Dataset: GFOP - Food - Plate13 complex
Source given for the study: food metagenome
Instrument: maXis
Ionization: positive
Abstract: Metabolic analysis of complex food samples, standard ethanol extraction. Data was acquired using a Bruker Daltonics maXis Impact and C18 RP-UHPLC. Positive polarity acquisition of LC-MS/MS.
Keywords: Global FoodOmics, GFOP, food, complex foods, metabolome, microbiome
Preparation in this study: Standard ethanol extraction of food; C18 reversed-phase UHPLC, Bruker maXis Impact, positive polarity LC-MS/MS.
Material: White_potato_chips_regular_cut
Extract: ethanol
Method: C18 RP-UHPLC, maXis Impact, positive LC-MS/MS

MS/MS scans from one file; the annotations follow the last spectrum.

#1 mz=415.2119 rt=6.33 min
(107.085,12) (C8H11+)
(119.085,100) (C9H11+)
(120.088,10)
(135.081,20) (C9H11O+)
(145.100,15) (C11H13+)
(203.024,7)
(210.141,9)
(251.180,12) (C19H23+)
(269.189,12) (C19H25O+)
(413.284,7)
#2 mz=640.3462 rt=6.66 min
(170.083,10)
(188.092,44) (C8H14NO4+)
(206.102,11) (C8H16NO5+)
(220.038,13) (C7H11NO5P+)
(294.070,18)
(337.274,100) (C21H37O3+)
(338.275,27)
(538.291,18) (C28H45NO7P+)
(556.302,50) (C28H47NO8P+ (CH8O4 lost))
(557.310,20) (C25H50O11P+ (C4H5NO lost))
#3 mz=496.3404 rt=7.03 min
(104.107,20) (C5H14NO+)
(125.000,7) (C2H6O4P+)
(184.073,100) (C5H15NO4P+)
(185.076,7)
(313.274,5) (C19H37O3+)
(496.341,14) (C24H51NO7P+ (precursor))
#4 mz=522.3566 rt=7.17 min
(104.107,19) (C5H14NO+)
(125.000,5) (C2H6O4P+)
(184.073,100) (C5H15NO4P+)
(185.077,6)
(504.345,5) (C26H51NO6P+ (H2O lost))
(522.354,25) (C26H53NO7P+ (precursor))
#5 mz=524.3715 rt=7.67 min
(86.098,7)
(104.108,16) (C5H14NO+)
(124.998,5)
(184.072,100) (C5H15NO4P+)
(341.309,6)
(506.362,8) (C26H53NO6P+ (H2O lost))
(521.307,4)
(524.367,17) (C26H55NO7P+ (precursor))
#6 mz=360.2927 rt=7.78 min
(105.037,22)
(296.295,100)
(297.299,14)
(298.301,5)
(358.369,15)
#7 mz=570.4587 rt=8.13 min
(89.060,31) (C4H9O2+)
(133.086,100) (C6H13O3+)
(134.089,5)
(177.111,38)
(221.134,6)
(327.198,8)
(337.204,6)
(371.228,60) (C16H35O9+)
(372.229,12)
(570.455,7) (C29H64NO9+ (precursor))
#8 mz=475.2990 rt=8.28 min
(251.046,82) (C12H12O4P+)
(252.053,15)
(299.062,5)
(307.109,100) (C16H20O4P+)
(308.112,23)
(363.171,98) (C20H28O4P+)
(364.175,29)
(419.234,10) (C24H36O4P+ (C4H8 lost))

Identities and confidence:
1 (415.2119): Ion formula C24H31O6+; adduct and structure open.
2 (640.3462): Likely formula C29H54NO12P ([M+H]+, ion C29H55NO12P+).
Chance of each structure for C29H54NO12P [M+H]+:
- CCCCCC=CCC=CCCCCCCCC(=O)OCC(O)COP(=O)(O)OCCNCC1(O)OCC(O)C(O)C1O: 44%
- CCCCCC=CCC=CCCCCCCCC(=O)OC(CO)COP(=O)(O)OCCNCC1(O)OCC(O)C(O)C1O: 27%
- Hexosyl LPE 18:2, CCCCCC=CCC=CCCCCCCCC(=O)OC(CO)COP(=O)(O)OCCNC1OC(CO)C(O)C(O)C1O: 6%
- other: 23%
3 (496.3404): [M+H]+ of LPC 16:0, C24H50NO7P (rule-based lipid annotation).
4 (522.3566): Fragments are those of a lysophosphatidylcholine. Mass fits LPC 18:1, C26H52NO7P, as [M+H]+. The chain is known only by its carbons and double bonds.
5 (524.3715): lysophosphatidylcholine; LPC 18:0; C26H54NO7P; [M+H]+.
6 (360.2927): No annotation.
7 (570.4587): Likely formula C29H60O9 ([M+NH4]+, ion C29H64NO9+). Class: Organooxygen compounds.
Chance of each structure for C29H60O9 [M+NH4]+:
- CCCCCCCCCCCC(C)OCCOCCOCCOCCOCCOCCOCCOCCO: 26%
- CCCCCCCCCCCCCOCCOCCOCCOCCOCCOCCOCCOCCO: 14%
- CCCCCCCCCCC(CC)OCCOCCOCCOCCOCCOCCOCCOCCO (in silico): 4%
- CCCCCCC(CCCCCC)OCCOCCOCCOCCOCCOCCOCCOCCO (in silico): 3%
- other: 53%
8 (475.2990): Likely formula C28H43O4P ([M+H]+, ion C28H44O4P+). Class: Organic phosphoric acids and derivatives.
Chance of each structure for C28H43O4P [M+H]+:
- bis(2,4-ditert-butylphenyl) hydrogen phosphate, CC(C)(C)c1ccc(OP(=O)(O)Oc2ccc(C(C)(C)C)cc2C(C)(C)C)c(C(C)(C)C)c1: 30%
- bis(2,6-ditert-butylphenyl) hydrogen phosphate, CC(C)(C)c1cccc(C(C)(C)C)c1OP(=O)(O)Oc1c(C(C)(C)C)cccc1C(C)(C)C: 7%
- CC(C)(C)CC(C)(C)c1ccc(OP(=O)(O)Oc2ccc(C(C)(C)CC(C)(C)C)cc2)cc1: 4%
- bis(3,5-ditert-butylphenyl) hydrogen phosphate, CC(C)(C)c1cc(OP(=O)(O)Oc2cc(C(C)(C)C)cc(C(C)(C)C)c2)cc(C(C)(C)C)c1: 3%
- other: 56%
